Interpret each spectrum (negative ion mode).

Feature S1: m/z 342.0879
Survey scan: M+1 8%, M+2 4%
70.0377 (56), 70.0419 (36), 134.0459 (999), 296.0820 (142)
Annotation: The ion is C12H16N5O5S-. Class: 5'-deoxyribonucleosides. (p = 1.00). Eluted at 1.0 min. CE 21.5.
Fragment ions: m/z 134.0459 C4H8NO4-; m/z 296.0820 C11H14N5O3S- (loss of CH2O2)

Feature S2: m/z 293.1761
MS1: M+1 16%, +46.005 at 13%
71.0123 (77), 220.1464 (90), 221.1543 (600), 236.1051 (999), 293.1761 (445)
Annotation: Likely formula C17H26O4 ([M-H]-, ion C17H25O4-). (p = 0.99). Eluted at 1.1 min. CE 21.5.
Fragment ions: m/z 221.1543 C14H21O2- (loss of C3H4O2); m/z 236.1051 C13H16O4-•; m/z 293.1761 C17H25O4- precursor
Structure candidates for C17H26O4 [M-H]-, most likely first: 37% CC(C)(C)C1=CC(O)(CCC(=O)O)C=C(C(C)(C)C)C1=O; 4% CCOC(=O)C1=CC(O)(C(C)(C)C)C(=O)C(C(C)(C)C)=C1; 4% (3,5-ditert-butyl-4-hydroxyphenyl) 3-hydroxypropanoate, CC(C)(C)c1cc(OC(=O)CCO)cc(C(C)(C)C)c1O; 55% something else

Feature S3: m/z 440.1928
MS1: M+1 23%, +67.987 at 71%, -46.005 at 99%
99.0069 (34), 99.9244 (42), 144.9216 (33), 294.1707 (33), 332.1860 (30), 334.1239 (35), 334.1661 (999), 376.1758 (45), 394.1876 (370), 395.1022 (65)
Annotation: The ion is C21H30NO9-. (p = 1.00). Eluted at 1.2 min. CE 21.5.
Fragment ions: m/z 334.1661 C18H24NO5-; m/z 376.1758 C20H26NO6- (loss of CH2O2 + H2O); m/z 394.1876 C20H28NO7- (loss of CH2O2)

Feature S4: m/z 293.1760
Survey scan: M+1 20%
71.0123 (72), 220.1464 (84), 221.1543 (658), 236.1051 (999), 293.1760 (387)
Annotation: The ion is C17H25O4-. (p = 1.00). Eluted at 1.3 min. CE 21.5.
Fragment ions: m/z 221.1543 C14H21O2- (loss of C3H4O2); m/z 236.1051 C13H16O4-•; m/z 293.1760 C17H25O4- precursor

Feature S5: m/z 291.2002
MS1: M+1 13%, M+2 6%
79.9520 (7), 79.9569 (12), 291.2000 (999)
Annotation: Likely formula C15H32O3S ([M-H]-, ion C15H31O3S-). (p = 0.97). Eluted at 1.4 min. CE 21.5.
Structure candidates for C15H32O3S [M-H]-, most likely first: 26% pentadecane-1-sulfonic acid, CCCCCCCCCCCCCCCS(=O)(=O)O; 3% pentadecane-4-sulfonic acid, CCCCCCCCCCCC(CCC)S(=O)(=O)O; 71% something else

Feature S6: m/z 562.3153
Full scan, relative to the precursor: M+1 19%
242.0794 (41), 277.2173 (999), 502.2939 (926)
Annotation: Level 3: LPC 18:3 | C26H48NO7P | [M+HCOO]-. Eluted at 1.4 min. CE 21.5.
Fragment ions: m/z 242.0794 C7H17NO6P-; m/z 277.2173 C18H29O2-; m/z 502.2939 C25H45NO7P- (loss of C2H4O2)

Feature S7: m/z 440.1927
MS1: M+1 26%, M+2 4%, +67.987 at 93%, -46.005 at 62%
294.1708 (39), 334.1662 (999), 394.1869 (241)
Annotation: The ion is C21H30NO9-. (p = 1.00). Eluted at 1.4 min. CE 21.5.
Fragment ions: m/z 334.1662 C18H24NO5-; m/z 394.1869 C20H28NO7- (loss of CH2O2)

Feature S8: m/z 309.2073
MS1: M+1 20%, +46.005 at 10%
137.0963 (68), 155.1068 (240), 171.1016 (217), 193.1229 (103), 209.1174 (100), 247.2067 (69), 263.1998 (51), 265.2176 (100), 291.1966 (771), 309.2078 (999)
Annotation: The ion is C18H29O4-. (p = 1.00). Eluted at 1.5 min. CE 21.5.
Fragment ions: m/z 137.0963 C9H13O-; m/z 155.1068 C9H15O2-; m/z 193.1229 C12H17O2-; m/z 209.1174 C12H17O3-; m/z 247.2067 C17H27O- (loss of CH2O3); m/z 265.2176 C17H29O2- (loss of CO2); m/z 291.1966 C18H27O3- (loss of H2O); m/z 309.2078 C18H29O4- precursor

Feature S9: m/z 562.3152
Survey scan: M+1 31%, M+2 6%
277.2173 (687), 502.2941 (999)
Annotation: LPC 18:3, C26H48NO7P, [M+HCOO]-; lysophosphatidylcholine by its class-specific fragments. Eluted at 1.6 min. CE 21.5.
Fragment ions: m/z 277.2173 C18H29O2-; m/z 502.2941 C25H45NO7P- (loss of C2H4O2)

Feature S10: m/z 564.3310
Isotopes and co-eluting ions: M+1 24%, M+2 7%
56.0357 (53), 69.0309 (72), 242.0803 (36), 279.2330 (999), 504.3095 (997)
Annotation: Level 3: LPC 18:2 | C26H50NO7P | [M+HCOO]-. Eluted at 1.9 min. CE 21.5.
Fragment ions: m/z 279.2330 C18H31O2-; m/z 504.3095 C25H47NO7P- (loss of C2H4O2)

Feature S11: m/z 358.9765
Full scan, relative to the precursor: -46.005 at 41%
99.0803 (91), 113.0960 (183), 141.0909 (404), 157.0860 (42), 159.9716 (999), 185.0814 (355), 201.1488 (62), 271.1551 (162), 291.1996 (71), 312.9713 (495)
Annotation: The ion is C14H10Cl3N2O3-. Class: Benzene and substituted derivatives. (p = 0.98). Eluted at 1.9 min. CE 21.5.
Fragment ions: m/z 312.9713 C13H8Cl3N2O- (loss of CH2O2)

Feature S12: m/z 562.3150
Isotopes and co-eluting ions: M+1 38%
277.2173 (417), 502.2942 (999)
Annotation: Fragments are those of a lysophosphatidylcholine. Mass fits LPC 18:3, C26H48NO7P, as [M+HCOO]-. Double-bond position and branching are not determined. Eluted at 1.9 min. CE 21.5.
Fragment ions: m/z 277.2173 C18H29O2-; m/z 502.2942 C25H45NO7P- (loss of C2H4O2)

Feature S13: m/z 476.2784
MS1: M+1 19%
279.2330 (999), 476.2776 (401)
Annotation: [M-H]- of LPE 18:2, C23H44NO7P (rule-based lipid annotation). Eluted at 2.0 min. CE 21.5.
Fragment ions: m/z 279.2330 C18H31O2-; m/z 476.2776 C23H43NO7P- precursor

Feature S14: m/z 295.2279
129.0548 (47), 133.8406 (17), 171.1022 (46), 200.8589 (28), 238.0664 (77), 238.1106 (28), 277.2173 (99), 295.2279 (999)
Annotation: The ion is C18H31O3-. (p = 0.98). Eluted at 2.0 min. CE 21.5.
Fragment ions: m/z 129.0548 C6H9O3-; m/z 171.1022 C9H15O3-; m/z 277.2173 C18H29O2- (loss of H2O); m/z 295.2279 C18H31O3- precursor

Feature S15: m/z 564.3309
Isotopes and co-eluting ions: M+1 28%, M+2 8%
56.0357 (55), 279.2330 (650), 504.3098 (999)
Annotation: Fragments are those of a lysophosphatidylcholine. Mass fits LPC 18:2, C26H50NO7P, as [M+HCOO]-. Eluted at 2.1 min. CE 21.5.
Fragment ions: m/z 279.2330 C18H31O2-; m/z 504.3098 C25H47NO7P- (loss of C2H4O2)

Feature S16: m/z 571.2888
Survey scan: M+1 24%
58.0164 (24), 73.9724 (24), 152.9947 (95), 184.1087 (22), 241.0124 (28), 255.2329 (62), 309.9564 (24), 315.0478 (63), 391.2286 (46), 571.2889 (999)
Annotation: LPI 16:0, C25H49O12P, [M-H]-; lysophosphatidylinositol by its class-specific fragments. Eluted at 2.1 min. CE 21.5.
Fragment ions: m/z 241.0124 C6H10O8P-; m/z 255.2329 C16H31O2-; m/z 315.0478 C9H16O10P-; m/z 571.2889 C25H48O12P- precursor

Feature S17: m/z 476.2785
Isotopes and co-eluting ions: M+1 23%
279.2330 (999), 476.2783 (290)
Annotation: Likely formula C23H44NO7P ([M-H]-, ion C23H43NO7P-). (p = 1.00). Eluted at 2.1 min. CE 21.5.
Fragment ions: m/z 279.2330 C18H31O2-; m/z 476.2783 C23H43NO7P- precursor

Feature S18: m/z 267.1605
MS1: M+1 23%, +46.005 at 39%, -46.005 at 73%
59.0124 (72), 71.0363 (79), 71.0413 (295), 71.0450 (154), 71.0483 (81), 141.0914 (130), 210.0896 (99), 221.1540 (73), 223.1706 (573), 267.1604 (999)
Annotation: The ion is C15H23O4-. (p = 0.94). Eluted at 2.2 min. CE 21.5.
Fragment ions: m/z 141.0914 C8H13O2-; m/z 210.0896 C11H14O4-•; m/z 221.1540 C14H21O2- (loss of CH2O2); m/z 223.1706 C14H23O2- (loss of CO2); m/z 267.1604 C15H23O4- precursor

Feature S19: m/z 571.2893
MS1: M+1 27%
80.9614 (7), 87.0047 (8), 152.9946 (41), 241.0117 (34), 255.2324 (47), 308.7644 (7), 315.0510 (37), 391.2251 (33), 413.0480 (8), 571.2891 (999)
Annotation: LPI 16:0, C25H49O12P, [M-H]-; lysophosphatidylinositol by its class-specific fragments. The spectrum gives chain length, not branching or attachment site. Eluted at 2.3 min. CE 21.5.
Fragment ions: m/z 241.0117 C6H10O8P-; m/z 255.2324 C16H31O2-; m/z 391.2251 C19H36O6P-; m/z 571.2891 C25H48O12P- precursor

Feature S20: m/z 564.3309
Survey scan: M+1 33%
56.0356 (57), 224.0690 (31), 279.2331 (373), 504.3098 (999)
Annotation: LPC 18:2, C26H50NO7P, [M+HCOO]-; lysophosphatidylcholine by its class-specific fragments. Eluted at 2.4 min. CE 21.5.
Fragment ions: m/z 279.2331 C18H31O2-; m/z 504.3098 C25H47NO7P- (loss of C2H4O2)

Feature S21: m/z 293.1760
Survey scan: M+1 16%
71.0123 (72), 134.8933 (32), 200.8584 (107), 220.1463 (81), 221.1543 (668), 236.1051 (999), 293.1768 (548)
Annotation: Likely formula C17H26O4 ([M-H]-, ion C17H25O4-). (p = 0.98). Eluted at 2.5 min. CE 21.5.
Fragment ions: m/z 221.1543 C14H21O2- (loss of C3H4O2); m/z 236.1051 C13H16O4-•; m/z 293.1768 C17H25O4- precursor
Structure candidates for C17H26O4 [M-H]-, most likely first: 36% CC(C)(C)C1=CC(O)(CCC(=O)O)C=C(C(C)(C)C)C1=O; 4% CCOC(=O)C1=CC(O)(C(C)(C)C)C(=O)C(C(C)(C)C)=C1; 4% (3,5-ditert-butyl-4-hydroxyphenyl) 3-hydroxypropanoate, CC(C)(C)c1cc(OC(=O)CCO)cc(C(C)(C)C)c1O; 56% something else

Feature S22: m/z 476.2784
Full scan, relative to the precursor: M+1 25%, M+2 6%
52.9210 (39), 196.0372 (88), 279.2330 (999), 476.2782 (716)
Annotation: Likely formula C23H44NO7P ([M-H]-, ion C23H43NO7P-). (p = 1.00). Eluted at 2.5 min. CE 21.5.
Fragment ions: m/z 196.0372 C5H11NO5P-; m/z 279.2330 C18H31O2-; m/z 476.2782 C23H43NO7P- precursor

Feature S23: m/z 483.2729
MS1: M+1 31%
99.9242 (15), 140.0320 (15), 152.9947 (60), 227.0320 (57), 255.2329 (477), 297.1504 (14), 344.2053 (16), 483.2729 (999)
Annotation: Fragments are those of a lysophosphatidylglycerol. Mass fits LPG 16:0, C22H45O9P, as [M-H]-. Eluted at 2.5 min. CE 21.5.
Fragment ions: m/z 227.0320 C6H12O7P-; m/z 255.2329 C16H31O2-; m/z 483.2729 C22H44O9P- precursor

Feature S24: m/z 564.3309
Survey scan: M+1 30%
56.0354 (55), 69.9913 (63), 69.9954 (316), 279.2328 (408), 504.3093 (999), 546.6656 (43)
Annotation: [M+HCOO]- of LPC 18:2, C26H50NO7P (rule-based lipid annotation). Eluted at 2.6 min. CE 21.5.
Fragment ions: m/z 279.2328 C18H31O2-; m/z 504.3093 C25H47NO7P- (loss of C2H4O2)

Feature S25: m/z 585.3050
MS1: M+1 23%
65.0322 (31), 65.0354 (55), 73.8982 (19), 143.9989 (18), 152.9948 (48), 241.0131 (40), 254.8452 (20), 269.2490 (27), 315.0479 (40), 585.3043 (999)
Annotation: [M-H]- of LPI 17:0, C26H51O12P (rule-based lipid annotation). Eluted at 2.7 min. CE 21.5.
Fragment ions: m/z 143.9989 C5H5O3P-•; m/z 269.2490 C17H33O2-; m/z 315.0479 C9H16O10P-; m/z 585.3043 C26H50O12P- precursor

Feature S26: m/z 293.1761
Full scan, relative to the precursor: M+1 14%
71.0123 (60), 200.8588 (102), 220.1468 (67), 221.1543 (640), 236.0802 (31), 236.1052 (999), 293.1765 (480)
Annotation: The ion is C17H25O4-. (p = 1.00). Eluted at 2.7 min. CE 21.5.
Fragment ions: m/z 221.1543 C14H21O2- (loss of C3H4O2); m/z 236.1052 C13H16O4-•; m/z 293.1765 C17H25O4- precursor

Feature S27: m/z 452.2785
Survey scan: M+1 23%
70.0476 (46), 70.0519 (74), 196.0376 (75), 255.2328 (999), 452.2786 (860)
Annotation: [M-H]- of LPE 16:0, C21H44NO7P (rule-based lipid annotation). Eluted at 2.8 min. CE 21.5.
Fragment ions: m/z 196.0376 C5H11NO5P-; m/z 255.2328 C16H31O2-; m/z 452.2786 C21H43NO7P- precursor

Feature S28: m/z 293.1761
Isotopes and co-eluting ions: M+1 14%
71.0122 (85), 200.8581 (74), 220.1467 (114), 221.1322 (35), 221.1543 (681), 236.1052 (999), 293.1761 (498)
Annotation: Likely formula C17H26O4 ([M-H]-, ion C17H25O4-). (p = 0.98). Eluted at 2.9 min. CE 21.5.
Fragment ions: m/z 220.1467 C14H20O2-•; m/z 221.1543 C14H21O2- (loss of C3H4O2); m/z 236.1052 C13H16O4-•; m/z 293.1761 C17H25O4- precursor
Structure candidates for C17H26O4 [M-H]-, most likely first: 37% CC(C)(C)C1=CC(O)(CCC(=O)O)C=C(C(C)(C)C)C1=O; 4% CCOC(=O)C1=CC(O)(C(C)(C)C)C(=O)C(C(C)(C)C)=C1; 4% (3,5-ditert-butyl-4-hydroxyphenyl) 3-hydroxypropanoate, CC(C)(C)c1cc(OC(=O)CCO)cc(C(C)(C)C)c1O; 55% something else

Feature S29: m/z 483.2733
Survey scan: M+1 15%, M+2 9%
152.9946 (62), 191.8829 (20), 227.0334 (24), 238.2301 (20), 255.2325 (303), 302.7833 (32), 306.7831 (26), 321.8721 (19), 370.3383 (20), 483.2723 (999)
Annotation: Lipid: LPG 16:0 (C22H45O9P, [M-H]-). Eluted at 2.9 min. CE 21.5.
Fragment ions: m/z 227.0334 C6H12O7P-; m/z 255.2325 C16H31O2-; m/z 483.2723 C22H44O9P- precursor

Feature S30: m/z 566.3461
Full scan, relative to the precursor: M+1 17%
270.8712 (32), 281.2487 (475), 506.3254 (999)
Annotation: lysophosphatidylcholine; LPC 18:1; C26H52NO7P; [M+HCOO]-. Eluted at 3.0 min. CE 21.5.
Fragment ions: m/z 281.2487 C18H33O2-; m/z 506.3254 C25H49NO7P- (loss of C2H4O2)

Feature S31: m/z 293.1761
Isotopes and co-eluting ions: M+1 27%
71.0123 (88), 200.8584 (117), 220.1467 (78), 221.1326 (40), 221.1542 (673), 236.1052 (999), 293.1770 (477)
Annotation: Likely formula C17H26O4 ([M-H]-, ion C17H25O4-). (p = 0.98). Eluted at 3.0 min. CE 21.5.
Fragment ions: m/z 221.1542 C14H21O2- (loss of C3H4O2); m/z 236.1052 C13H16O4-•; m/z 293.1770 C17H25O4- precursor
Structure candidates for C17H26O4 [M-H]-, most likely first: 37% CC(C)(C)C1=CC(O)(CCC(=O)O)C=C(C(C)(C)C)C1=O; 4% CCOC(=O)C1=CC(O)(C(C)(C)C)C(=O)C(C(C)(C)C)=C1; 4% (3,5-ditert-butyl-4-hydroxyphenyl) 3-hydroxypropanoate, CC(C)(C)c1cc(OC(=O)CCO)cc(C(C)(C)C)c1O; 55% something else

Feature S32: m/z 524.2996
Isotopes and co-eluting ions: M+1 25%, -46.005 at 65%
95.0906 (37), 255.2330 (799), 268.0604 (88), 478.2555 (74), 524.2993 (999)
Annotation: The ion is C24H47NO9P-. (p = 0.95). Eluted at 3.1 min. CE 21.5.
Fragment ions: m/z 255.2330 C16H31O2-; m/z 524.2993 C24H47NO9P- precursor

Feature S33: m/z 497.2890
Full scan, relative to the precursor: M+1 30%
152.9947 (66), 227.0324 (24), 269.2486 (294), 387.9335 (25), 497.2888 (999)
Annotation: Likely formula C23H47O9P ([M-H]-, ion C23H46O9P-). (p = 0.98). Eluted at 3.2 min. CE 21.5.
Fragment ions: m/z 227.0324 C6H12O7P-; m/z 269.2486 C17H33O2-; m/z 497.2888 C23H46O9P- precursor

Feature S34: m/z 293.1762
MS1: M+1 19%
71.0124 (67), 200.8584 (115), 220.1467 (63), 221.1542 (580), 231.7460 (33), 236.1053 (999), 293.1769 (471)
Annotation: Likely formula C17H26O4 ([M-H]-, ion C17H25O4-). (p = 0.98). Eluted at 3.2 min. CE 21.5.
Fragment ions: m/z 221.1542 C14H21O2- (loss of C3H4O2); m/z 236.1053 C13H16O4-•; m/z 293.1769 C17H25O4- precursor
Structure candidates for C17H26O4 [M-H]-, most likely first: 36% CC(C)(C)C1=CC(O)(CCC(=O)O)C=C(C(C)(C)C)C1=O; 4% CCOC(=O)C1=CC(O)(C(C)(C)C)C(=O)C(C(C)(C)C)=C1; 4% (3,5-ditert-butyl-4-hydroxyphenyl) 3-hydroxypropanoate, CC(C)(C)c1cc(OC(=O)CCO)cc(C(C)(C)C)c1O; 56% something else

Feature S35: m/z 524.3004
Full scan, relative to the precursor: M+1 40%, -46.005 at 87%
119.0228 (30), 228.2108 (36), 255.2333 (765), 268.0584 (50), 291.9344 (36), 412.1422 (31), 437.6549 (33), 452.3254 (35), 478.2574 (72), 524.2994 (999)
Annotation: The ion is C24H47NO9P-. (p = 0.95). Eluted at 3.3 min. CE 21.5.
Fragment ions: m/z 255.2333 C16H31O2-; m/z 268.0584 C8H15NO7P-; m/z 478.2574 C22H41NO8P- (loss of C2H6O); m/z 524.2994 C24H47NO9P- precursor

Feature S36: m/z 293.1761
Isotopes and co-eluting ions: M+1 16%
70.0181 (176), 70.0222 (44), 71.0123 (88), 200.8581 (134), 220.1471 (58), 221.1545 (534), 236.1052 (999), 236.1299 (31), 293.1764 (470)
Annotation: Likely formula C17H26O4 ([M-H]-, ion C17H25O4-). (p = 0.97). Eluted at 3.4 min. CE 21.5.
Fragment ions: m/z 221.1545 C14H21O2- (loss of C3H4O2); m/z 236.1052 C13H16O4-•; m/z 293.1764 C17H25O4- precursor
Structure candidates for C17H26O4 [M-H]-, most likely first: 36% CC(C)(C)C1=CC(O)(CCC(=O)O)C=C(C(C)(C)C)C1=O; 4% CCOC(=O)C1=CC(O)(C(C)(C)C)C(=O)C(C(C)(C)C)=C1; 4% (3,5-ditert-butyl-4-hydroxyphenyl) 3-hydroxypropanoate, CC(C)(C)c1cc(OC(=O)CCO)cc(C(C)(C)C)c1O; 56% something else

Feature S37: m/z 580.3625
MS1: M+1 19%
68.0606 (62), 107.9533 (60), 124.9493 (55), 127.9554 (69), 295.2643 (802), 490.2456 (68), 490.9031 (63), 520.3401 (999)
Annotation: Level 3: LPC 19:1 | C27H54NO7P | [M+HCOO]-. Eluted at 3.5 min. CE 21.5.
Fragment ions: m/z 295.2643 C19H35O2-; m/z 520.3401 C26H51NO7P- (loss of C2H4O2)

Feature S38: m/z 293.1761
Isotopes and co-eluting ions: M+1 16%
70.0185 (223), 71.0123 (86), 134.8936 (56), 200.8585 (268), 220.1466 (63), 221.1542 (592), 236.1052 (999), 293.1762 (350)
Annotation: Likely formula C17H26O4 ([M-H]-, ion C17H25O4-). (p = 0.96). Eluted at 3.8 min. CE 21.5.
Fragment ions: m/z 221.1542 C14H21O2- (loss of C3H4O2); m/z 236.1052 C13H16O4-•; m/z 293.1762 C17H25O4- precursor
Structure candidates for C17H26O4 [M-H]-, most likely first: 36% CC(C)(C)C1=CC(O)(CCC(=O)O)C=C(C(C)(C)C)C1=O; 4% CCOC(=O)C1=CC(O)(C(C)(C)C)C(=O)C(C(C)(C)C)=C1; 4% (3,5-ditert-butyl-4-hydroxyphenyl) 3-hydroxypropanoate, CC(C)(C)c1cc(OC(=O)CCO)cc(C(C)(C)C)c1O; 56% something else

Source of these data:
Organism: Solanum lycopersicum
Mass spectrometer: Thermo Q Exactive Plus Orbitrap
Material: roots
Extract: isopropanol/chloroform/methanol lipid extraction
Method: C30 reversed phase, negative mode
Strain: Moneymaker
Treatment: control (no waterlogging)
Sample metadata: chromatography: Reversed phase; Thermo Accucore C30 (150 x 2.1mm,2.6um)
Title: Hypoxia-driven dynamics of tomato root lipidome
